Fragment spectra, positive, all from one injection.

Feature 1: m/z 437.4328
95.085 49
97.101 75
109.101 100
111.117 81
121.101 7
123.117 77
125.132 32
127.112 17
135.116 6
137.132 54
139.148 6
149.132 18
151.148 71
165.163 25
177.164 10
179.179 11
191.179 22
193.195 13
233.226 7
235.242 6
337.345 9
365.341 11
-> The ion is C29H57O2+. Retention time: 38.6 min.
Peak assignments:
- m/z 95.085 C7H11+
- m/z 97.101 C7H13+
- m/z 109.101 C8H13+
- m/z 111.117 C8H15+
- m/z 121.101 C9H13+
- m/z 123.117 C9H15+
- m/z 125.132 C9H17+
- m/z 127.112 C8H15O+
- m/z 135.116 C10H15+
- m/z 137.132 C10H17+
- m/z 139.148 C10H19+
- m/z 149.132 C11H17+
- m/z 151.148 C11H19+
- m/z 165.163 C12H21+
- m/z 177.164 C13H21+
- m/z 179.179 C13H23+
- m/z 191.179 C14H23+
- m/z 193.195 C14H25+
- m/z 233.226 C17H29+
- m/z 235.242 C17H31+
- m/z 337.345 C23H45O+
- m/z 365.341 C24H45O2+ (C5H12 lost)

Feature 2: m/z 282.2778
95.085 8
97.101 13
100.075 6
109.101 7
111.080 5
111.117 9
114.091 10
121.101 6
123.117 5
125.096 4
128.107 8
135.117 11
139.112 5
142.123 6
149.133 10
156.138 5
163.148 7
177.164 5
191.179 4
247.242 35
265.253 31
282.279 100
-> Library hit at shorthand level: FA 18:1 amide | C18H35NO | [M+H]+. (fatty acid amide). Retention time: 38.6 min.
Peak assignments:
- m/z 95.085 C7H11+
- m/z 97.101 C7H13+
- m/z 100.075 C5H10NO+
- m/z 109.101 C8H13+
- m/z 111.080 C7H11O+
- m/z 111.117 C8H15+
- m/z 114.091 C6H12NO+
- m/z 121.101 C9H13+
- m/z 123.117 C9H15+
- m/z 125.096 C8H13O+
- m/z 128.107 C7H14NO+
- m/z 135.117 C10H15+
- m/z 139.112 C9H15O+
- m/z 142.123 C8H16NO+
- m/z 149.133 C11H17+
- m/z 156.138 C9H18NO+
- m/z 247.242 C18H31+ (H2O + NH3 lost)
- m/z 265.253 C18H33O+ (NH3 lost)
- m/z 282.279 precursor

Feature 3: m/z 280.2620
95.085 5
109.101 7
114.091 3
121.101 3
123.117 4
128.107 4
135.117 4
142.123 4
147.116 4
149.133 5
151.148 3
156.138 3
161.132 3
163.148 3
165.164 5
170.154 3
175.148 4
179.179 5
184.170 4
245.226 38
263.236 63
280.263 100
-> The ion is C18H34NO+. Class: Fatty Acyls. Retention time: 39.0 min.
Peak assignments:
- m/z 95.085 C7H11+
- m/z 109.101 C8H13+
- m/z 114.091 C6H12NO+
- m/z 121.101 C9H13+
- m/z 123.117 C9H15+
- m/z 128.107 C7H14NO+
- m/z 135.117 C10H15+
- m/z 142.123 C8H16NO+
- m/z 147.116 C11H15+
- m/z 149.133 C11H17+
- m/z 151.148 C11H19+
- m/z 156.138 C9H18NO+
- m/z 163.148 C12H19+
- m/z 165.164 C12H21+
- m/z 170.154 C10H20NO+
- m/z 179.179 C13H23+
- m/z 184.170 C11H22NO+ (C7H12 lost)
- m/z 245.226 C18H29+ (H2O + NH3 lost)
- m/z 263.236 C18H31O+ (NH3 lost)
- m/z 280.263 precursor

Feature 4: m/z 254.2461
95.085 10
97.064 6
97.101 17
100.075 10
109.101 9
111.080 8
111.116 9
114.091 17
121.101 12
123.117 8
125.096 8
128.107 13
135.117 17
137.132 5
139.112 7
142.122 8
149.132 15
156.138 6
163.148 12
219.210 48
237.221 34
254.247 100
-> Ion C16H32NO+, likely [M+H]+ of C16H31NO; structure open. Class: Fatty Acyls. Retention time: 39.2 min.
Peak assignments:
- m/z 95.085 C7H11+
- m/z 97.064 C6H9O+
- m/z 97.101 C7H13+
- m/z 100.075 C5H10NO+
- m/z 109.101 C8H13+
- m/z 111.080 C7H11O+
- m/z 111.116 C8H15+
- m/z 114.091 C6H12NO+
- m/z 121.101 C9H13+
- m/z 123.117 C9H15+
- m/z 125.096 C8H13O+
- m/z 128.107 C7H14NO+
- m/z 135.117 C10H15+
- m/z 137.132 C10H17+
- m/z 139.112 C9H15O+
- m/z 142.122 C8H16NO+
- m/z 156.138 C9H18NO+ (C7H14 lost)
- m/z 219.210 C16H27+ (H2O + NH3 lost)
- m/z 237.221 C16H29O+ (NH3 lost)
- m/z 254.247 precursor

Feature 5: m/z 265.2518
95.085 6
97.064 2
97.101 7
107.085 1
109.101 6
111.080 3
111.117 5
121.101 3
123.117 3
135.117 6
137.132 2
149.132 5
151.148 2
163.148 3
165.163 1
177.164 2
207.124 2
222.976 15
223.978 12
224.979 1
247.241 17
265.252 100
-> The ion is C18H33O+. Class: Fatty Acyls. Retention time: 39.5 min.
Peak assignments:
- m/z 95.085 C7H11+
- m/z 97.064 C6H9O+
- m/z 97.101 C7H13+
- m/z 107.085 C8H11+
- m/z 109.101 C8H13+
- m/z 111.080 C7H11O+
- m/z 111.117 C8H15+
- m/z 121.101 C9H13+
- m/z 123.117 C9H15+
- m/z 135.117 C10H15+
- m/z 137.132 C10H17+
- m/z 149.132 C11H17+
- m/z 151.148 C11H19+
- m/z 163.148 C12H19+
- m/z 165.163 C12H21+
- m/z 177.164 C13H21+ (C5H12O lost)
- m/z 247.241 C18H31+ (H2O lost)
- m/z 265.252 precursor

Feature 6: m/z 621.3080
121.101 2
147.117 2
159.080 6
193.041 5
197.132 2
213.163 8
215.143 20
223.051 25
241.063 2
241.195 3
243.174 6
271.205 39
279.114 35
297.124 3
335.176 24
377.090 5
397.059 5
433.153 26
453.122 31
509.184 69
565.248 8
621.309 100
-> Ion C33H51O7P2+, likely [M+H]+ of C33H50O7P2; structure open. Class: Benzene and substituted derivatives. Retention time: 39.9 min.
Chance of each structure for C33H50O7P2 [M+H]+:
- CC(C)(C)c1ccc(OP2OCC3(CO2)COP(=O)(Oc2ccc(C(C)(C)C)cc2C(C)(C)C)OC3)c(C(C)(C)C)c1, p=30%
- CC(C)(C)c1ccc(OP2(=O)OCC3(CO2)COP(=O)(c2ccc(C(C)(C)C)cc2C(C)(C)C)OC3)c(C(C)(C)C)c1 (in silico), p=4%
- none of these, p=66%
Peak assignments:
- m/z 159.080 C11H11O+
- m/z 213.163 C16H21+
- m/z 215.143 C15H19O+
- m/z 223.051 C11H12O3P+
- m/z 241.195 C18H25+
- m/z 243.174 C17H23O+
- m/z 271.205 C19H27O+
- m/z 279.114 C15H20O3P+
- m/z 335.176 C19H28O3P+
- m/z 377.090 C15H23O7P2+
- m/z 397.059 C17H19O7P2+
- m/z 433.153 C19H31O7P2+
- m/z 453.122 C21H27O7P2+
- m/z 509.184 C25H35O7P2+
- m/z 565.248 C29H43O7P2+ (C4H8 lost)
- m/z 621.309 precursor

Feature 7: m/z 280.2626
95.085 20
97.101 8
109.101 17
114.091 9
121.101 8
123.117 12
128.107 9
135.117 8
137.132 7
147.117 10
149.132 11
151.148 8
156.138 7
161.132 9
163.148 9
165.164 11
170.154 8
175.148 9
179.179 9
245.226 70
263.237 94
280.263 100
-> The ion is C18H34NO+. Retention time: 40.0 min.
Peak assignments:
- m/z 95.085 C7H11+
- m/z 97.101 C7H13+
- m/z 109.101 C8H13+
- m/z 114.091 C6H12NO+
- m/z 121.101 C9H13+
- m/z 123.117 C9H15+
- m/z 128.107 C7H14NO+
- m/z 135.117 C10H15+
- m/z 137.132 C10H17+
- m/z 147.117 C11H15+
- m/z 149.132 C11H17+
- m/z 151.148 C11H19+
- m/z 156.138 C9H18NO+
- m/z 163.148 C12H19+
- m/z 165.164 C12H21+
- m/z 170.154 C10H20NO+
- m/z 179.179 C13H23+
- m/z 245.226 C18H29+ (H2O + NH3 lost)
- m/z 263.237 C18H31O+ (NH3 lost)
- m/z 280.263 precursor

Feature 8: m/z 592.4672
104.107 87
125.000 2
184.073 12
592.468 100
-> [M+H]+ of LPC O-24:1, C32H66NO6P. Retention time: 40.1 min.
Peak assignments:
- m/z 104.107 C5H14NO+
- m/z 184.073 C5H15NO4P+
- m/z 592.468 precursor

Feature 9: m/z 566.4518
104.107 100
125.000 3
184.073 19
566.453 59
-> The ion is C30H65NO6P+. Class: Glycerophospholipids. Retention time: 40.3 min.
Peak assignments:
- m/z 104.107 C5H14NO+
- m/z 184.073 C5H15NO4P+
- m/z 566.453 precursor

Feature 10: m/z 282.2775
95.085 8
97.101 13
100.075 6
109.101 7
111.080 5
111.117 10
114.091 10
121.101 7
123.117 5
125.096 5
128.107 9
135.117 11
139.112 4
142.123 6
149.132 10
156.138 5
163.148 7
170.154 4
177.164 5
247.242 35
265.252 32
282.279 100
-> FA 18:1 amide, C18H35NO, [M+H]+ (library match). (fatty acid amide). Retention time: 40.7 min.
Peak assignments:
- m/z 95.085 C7H11+
- m/z 97.101 C7H13+
- m/z 100.075 C5H10NO+
- m/z 109.101 C8H13+
- m/z 111.080 C7H11O+
- m/z 111.117 C8H15+
- m/z 114.091 C6H12NO+
- m/z 121.101 C9H13+
- m/z 123.117 C9H15+
- m/z 125.096 C8H13O+
- m/z 128.107 C7H14NO+
- m/z 135.117 C10H15+
- m/z 139.112 C9H15O+
- m/z 142.123 C8H16NO+
- m/z 149.132 C11H17+
- m/z 156.138 C9H18NO+
- m/z 170.154 C10H20NO+
- m/z 247.242 C18H31+ (H2O + NH3 lost)
- m/z 265.252 C18H33O+ (NH3 lost)
- m/z 282.279 precursor

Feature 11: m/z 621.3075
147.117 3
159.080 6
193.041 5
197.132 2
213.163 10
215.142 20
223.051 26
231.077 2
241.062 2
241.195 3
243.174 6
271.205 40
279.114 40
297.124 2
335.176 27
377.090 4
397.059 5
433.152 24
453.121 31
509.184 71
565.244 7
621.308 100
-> Ion C33H51O7P2+, likely [M+H]+ of C33H50O7P2; structure open. Class: Benzene and substituted derivatives. Retention time: 41.1 min.
Chance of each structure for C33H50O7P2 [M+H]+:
- CC(C)(C)c1ccc(OP2OCC3(CO2)COP(=O)(Oc2ccc(C(C)(C)C)cc2C(C)(C)C)OC3)c(C(C)(C)C)c1, p=30%
- CC(C)(C)c1ccc(OP2(=O)OCC3(CO2)COP(=O)(c2ccc(C(C)(C)C)cc2C(C)(C)C)OC3)c(C(C)(C)C)c1 (in silico), p=4%
- none of these, p=66%
Peak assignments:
- m/z 159.080 C11H11O+
- m/z 213.163 C16H21+
- m/z 215.142 C15H19O+
- m/z 223.051 C11H12O3P+
- m/z 241.195 C18H25+
- m/z 243.174 C17H23O+
- m/z 271.205 C19H27O+
- m/z 279.114 C15H20O3P+
- m/z 335.176 C19H28O3P+
- m/z 377.090 C15H23O7P2+
- m/z 397.059 C17H19O7P2+
- m/z 433.152 C19H31O7P2+
- m/z 453.121 C21H27O7P2+
- m/z 509.184 C25H35O7P2+
- m/z 621.308 precursor

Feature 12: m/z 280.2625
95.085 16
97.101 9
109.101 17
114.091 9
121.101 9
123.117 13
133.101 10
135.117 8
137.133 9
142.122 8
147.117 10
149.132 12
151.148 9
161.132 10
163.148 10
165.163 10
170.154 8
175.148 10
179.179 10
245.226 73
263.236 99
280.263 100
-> The ion is C18H34NO+. Retention time: 41.2 min.
Peak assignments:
- m/z 95.085 C7H11+
- m/z 97.101 C7H13+
- m/z 109.101 C8H13+
- m/z 114.091 C6H12NO+
- m/z 121.101 C9H13+
- m/z 123.117 C9H15+
- m/z 133.101 C10H13+
- m/z 135.117 C10H15+
- m/z 137.133 C10H17+
- m/z 142.122 C8H16NO+
- m/z 147.117 C11H15+
- m/z 149.132 C11H17+
- m/z 151.148 C11H19+
- m/z 163.148 C12H19+
- m/z 165.163 C12H21+
- m/z 170.154 C10H20NO+
- m/z 179.179 C13H23+
- m/z 245.226 C18H29+ (H2O + NH3 lost)
- m/z 263.236 C18H31O+ (NH3 lost)
- m/z 280.263 precursor

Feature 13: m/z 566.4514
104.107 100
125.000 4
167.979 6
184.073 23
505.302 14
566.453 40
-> Ion C30H65NO6P+, likely [M+H]+ of C30H64NO6P; structure open. Class: Glycerophospholipids. Retention time: 41.6 min.
Peak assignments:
- m/z 104.107 C5H14NO+
- m/z 184.073 C5H15NO4P+
- m/z 566.453 precursor

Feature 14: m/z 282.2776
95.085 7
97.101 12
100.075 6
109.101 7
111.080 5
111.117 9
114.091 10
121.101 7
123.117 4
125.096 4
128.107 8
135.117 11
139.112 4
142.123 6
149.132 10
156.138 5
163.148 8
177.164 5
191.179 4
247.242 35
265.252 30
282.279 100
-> [M+H]+ of FA 18:1 amide, C18H35NO; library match, given at the level the spectrum supports. Belongs to fatty acid amide. Retention time: 41.8 min.
Peak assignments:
- m/z 95.085 C7H11+
- m/z 97.101 C7H13+
- m/z 100.075 C5H10NO+
- m/z 109.101 C8H13+
- m/z 111.080 C7H11O+
- m/z 111.117 C8H15+
- m/z 114.091 C6H12NO+
- m/z 121.101 C9H13+
- m/z 123.117 C9H15+
- m/z 125.096 C8H13O+
- m/z 128.107 C7H14NO+
- m/z 135.117 C10H15+
- m/z 139.112 C9H15O+
- m/z 142.123 C8H16NO+
- m/z 149.132 C11H17+
- m/z 156.138 C9H18NO+
- m/z 247.242 C18H31+ (H2O + NH3 lost)
- m/z 265.252 C18H33O+ (NH3 lost)
- m/z 282.279 precursor

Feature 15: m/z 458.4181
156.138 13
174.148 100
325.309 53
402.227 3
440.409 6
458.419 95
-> Ion C27H56NO4+, likely [M+H]+ of C27H55NO4; structure open. Class: Fatty Acyls. Retention time: 41.9 min.
Chance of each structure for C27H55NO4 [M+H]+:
- CCCCCCCCCCCCCCCCCC(=O)OC(C)CN(CC(C)O)CC(C)O (in silico), p=10%
- none of these, p=90%
Peak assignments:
- m/z 156.138 C9H18NO+
- m/z 174.148 C9H20NO2+
- m/z 325.309 C21H41O2+
- m/z 440.409 C27H54NO3+ (H2O lost)
- m/z 458.419 precursor

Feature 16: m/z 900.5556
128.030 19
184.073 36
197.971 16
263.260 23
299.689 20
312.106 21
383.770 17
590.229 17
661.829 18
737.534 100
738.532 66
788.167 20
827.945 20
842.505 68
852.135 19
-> The ion is C47H83NO13P+. Class: Glycerophospholipids. Another ion of the same compound would help confirm this. Retention time: 43.4 min.
Peak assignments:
- m/z 184.073 C5H15NO4P+
- m/z 312.106 C14H18NO7+

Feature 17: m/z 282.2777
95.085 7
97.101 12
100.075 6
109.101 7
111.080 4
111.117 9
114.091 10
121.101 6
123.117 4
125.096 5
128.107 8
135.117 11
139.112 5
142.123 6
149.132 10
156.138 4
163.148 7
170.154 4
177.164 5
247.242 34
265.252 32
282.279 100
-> [M+H]+ of FA 18:1 amide, C18H35NO; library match, given at the level the spectrum supports. Class: fatty acid amide. Retention time: 43.6 min.
Peak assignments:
- m/z 95.085 C7H11+
- m/z 97.101 C7H13+
- m/z 100.075 C5H10NO+
- m/z 109.101 C8H13+
- m/z 111.080 C7H11O+
- m/z 111.117 C8H15+
- m/z 114.091 C6H12NO+
- m/z 121.101 C9H13+
- m/z 123.117 C9H15+
- m/z 125.096 C8H13O+
- m/z 128.107 C7H14NO+
- m/z 135.117 C10H15+
- m/z 139.112 C9H15O+
- m/z 142.123 C8H16NO+
- m/z 149.132 C11H17+
- m/z 156.138 C9H18NO+
- m/z 170.154 C10H20NO+
- m/z 247.242 C18H31+ (H2O + NH3 lost)
- m/z 265.252 C18H33O+ (NH3 lost)
- m/z 282.279 precursor

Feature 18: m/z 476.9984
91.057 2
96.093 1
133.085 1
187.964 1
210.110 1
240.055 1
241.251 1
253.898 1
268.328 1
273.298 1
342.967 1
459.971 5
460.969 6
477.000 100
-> Ion C17H14KN2O10S+; neutral C17H14N2O10S, RDBE 12; structure open. Retention time: 43.8 min.
Peak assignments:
- m/z 342.967 C14H8KO6S+
- m/z 459.971 C17H11KNO10S+ (NH3 lost)
- m/z 460.969 C16H10KN2O10S+ (CH4 lost)
- m/z 477.000 precursor

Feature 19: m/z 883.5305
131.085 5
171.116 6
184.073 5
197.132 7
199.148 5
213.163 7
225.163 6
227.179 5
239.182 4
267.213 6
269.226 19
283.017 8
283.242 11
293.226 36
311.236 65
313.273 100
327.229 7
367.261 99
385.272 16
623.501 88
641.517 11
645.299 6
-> [M+H]+ of PI 38:6, C47H79O13P. Retention time: 43.8 min.
Peak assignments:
- m/z 131.085 C10H11+
- m/z 171.116 C13H15+
- m/z 197.132 C15H17+
- m/z 199.148 C15H19+
- m/z 213.163 C16H21+
- m/z 225.163 C17H21+
- m/z 227.179 C17H23+
- m/z 269.226 C20H29+
- m/z 283.242 C21H31+
- m/z 293.226 C22H29+
- m/z 311.236 C22H31O+
- m/z 313.273 C19H37O3+
- m/z 327.229 C15H36O5P+
- m/z 367.261 C18H40O5P+

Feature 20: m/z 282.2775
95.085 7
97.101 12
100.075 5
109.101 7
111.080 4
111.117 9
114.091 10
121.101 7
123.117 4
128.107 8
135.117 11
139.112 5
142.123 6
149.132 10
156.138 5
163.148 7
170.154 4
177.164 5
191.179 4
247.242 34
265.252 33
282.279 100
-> [M+H]+ of FA 18:1 amide, C18H35NO; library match, given at the level the spectrum supports. Double-bond position and branching are not determined. Class: fatty acid amide. Retention time: 44.8 min.
Peak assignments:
- m/z 95.085 C7H11+
- m/z 97.101 C7H13+
- m/z 100.075 C5H10NO+
- m/z 109.101 C8H13+
- m/z 111.080 C7H11O+
- m/z 111.117 C8H15+
- m/z 114.091 C6H12NO+
- m/z 121.101 C9H13+
- m/z 123.117 C9H15+
- m/z 128.107 C7H14NO+
- m/z 135.117 C10H15+
- m/z 139.112 C9H15O+
- m/z 142.123 C8H16NO+
- m/z 149.132 C11H17+
- m/z 156.138 C9H18NO+
- m/z 170.154 C10H20NO+
- m/z 247.242 C18H31+ (H2O + NH3 lost)
- m/z 265.252 C18H33O+ (NH3 lost)
- m/z 282.279 precursor

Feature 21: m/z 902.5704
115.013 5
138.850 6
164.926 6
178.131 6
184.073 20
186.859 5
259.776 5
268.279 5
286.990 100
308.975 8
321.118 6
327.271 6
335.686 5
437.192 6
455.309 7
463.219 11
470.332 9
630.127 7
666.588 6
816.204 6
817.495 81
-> The ion is C47H85NO13P+. Class: Glycerophospholipids. Another ion of the same compound would help confirm this. Retention time: 45.4 min.
Peak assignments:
- m/z 184.073 C5H15NO4P+
- m/z 321.118 C13H21O9+
- m/z 437.192 C19H34O9P+
- m/z 470.332 C22H48NO9+

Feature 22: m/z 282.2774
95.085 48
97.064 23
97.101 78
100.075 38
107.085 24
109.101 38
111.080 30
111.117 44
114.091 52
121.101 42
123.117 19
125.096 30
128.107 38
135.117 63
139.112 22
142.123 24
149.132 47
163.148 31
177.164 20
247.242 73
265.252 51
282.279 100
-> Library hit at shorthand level: FA 18:1 amide | C18H35NO | [M+H]+. Compound class: fatty acid amide. Retention time: 45.8 min.
Peak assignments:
- m/z 95.085 C7H11+
- m/z 97.064 C6H9O+
- m/z 97.101 C7H13+
- m/z 100.075 C5H10NO+
- m/z 107.085 C8H11+
- m/z 109.101 C8H13+
- m/z 111.080 C7H11O+
- m/z 111.117 C8H15+
- m/z 114.091 C6H12NO+
- m/z 121.101 C9H13+
- m/z 123.117 C9H15+
- m/z 125.096 C8H13O+
- m/z 128.107 C7H14NO+
- m/z 135.117 C10H15+
- m/z 139.112 C9H15O+
- m/z 142.123 C8H16NO+
- m/z 149.132 C11H17+
- m/z 247.242 C18H31+ (H2O + NH3 lost)
- m/z 265.252 C18H33O+ (NH3 lost)
- m/z 282.279 precursor

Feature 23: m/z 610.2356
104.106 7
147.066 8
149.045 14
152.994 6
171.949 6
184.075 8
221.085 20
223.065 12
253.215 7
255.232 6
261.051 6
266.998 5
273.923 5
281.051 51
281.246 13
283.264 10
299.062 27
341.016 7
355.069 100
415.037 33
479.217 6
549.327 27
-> No annotation. Retention time: 46.4 min.

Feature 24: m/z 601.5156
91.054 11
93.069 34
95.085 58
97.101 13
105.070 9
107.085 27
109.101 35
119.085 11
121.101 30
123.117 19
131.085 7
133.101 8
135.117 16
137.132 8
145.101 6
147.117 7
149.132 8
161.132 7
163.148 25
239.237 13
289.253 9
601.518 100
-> Ion C39H69O4+, likely [M+H-H2O]+ of C39H70O5; structure open. Class: Glycerolipids. Retention time: 46.9 min.
Peak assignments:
- m/z 91.054 C7H7+
- m/z 93.069 C7H9+
- m/z 95.085 C7H11+
- m/z 97.101 C7H13+
- m/z 105.070 C8H9+
- m/z 107.085 C8H11+
- m/z 109.101 C8H13+
- m/z 119.085 C9H11+
- m/z 121.101 C9H13+
- m/z 123.117 C9H15+
- m/z 131.085 C10H11+
- m/z 133.101 C10H13+
- m/z 135.117 C10H15+
- m/z 137.132 C10H17+
- m/z 145.101 C11H13+
- m/z 147.117 C11H15+
- m/z 149.132 C11H17+
- m/z 161.132 C12H17+
- m/z 163.148 C12H19+
- m/z 239.237 C16H31O+
- m/z 289.253 C20H33O+
- m/z 601.518 precursor

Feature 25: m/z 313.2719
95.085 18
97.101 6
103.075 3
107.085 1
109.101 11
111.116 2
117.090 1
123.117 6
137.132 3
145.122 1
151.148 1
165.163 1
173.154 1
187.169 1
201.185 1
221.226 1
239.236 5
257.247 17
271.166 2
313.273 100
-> The ion is C19H37O3+. Class: Glycerolipids. Retention time: 47.2 min.
Peak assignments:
- m/z 95.085 C7H11+
- m/z 97.101 C7H13+
- m/z 103.075 C5H11O2+
- m/z 109.101 C8H13+
- m/z 111.116 C8H15+
- m/z 117.090 C6H13O2+
- m/z 123.117 C9H15+
- m/z 137.132 C10H17+
- m/z 151.148 C11H19+
- m/z 165.163 C12H21+
- m/z 173.154 C10H21O2+
- m/z 187.169 C11H23O2+
- m/z 201.185 C12H25O2+
- m/z 221.226 C16H29+ (C3H8O3 lost)
- m/z 239.236 C16H31O+ (C3H6O2 lost)
- m/z 257.247 C16H33O2+ (C3H4O lost)
- m/z 313.273 precursor

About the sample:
Organism or sample type: Homo sapiens
Mass spectrometer: LTQ Orbitrap Velos
Method: lipidomics, positive mode
Material: Calu-3 2B4 cells
Time: 24 hours
Treatment: mock infection
Study: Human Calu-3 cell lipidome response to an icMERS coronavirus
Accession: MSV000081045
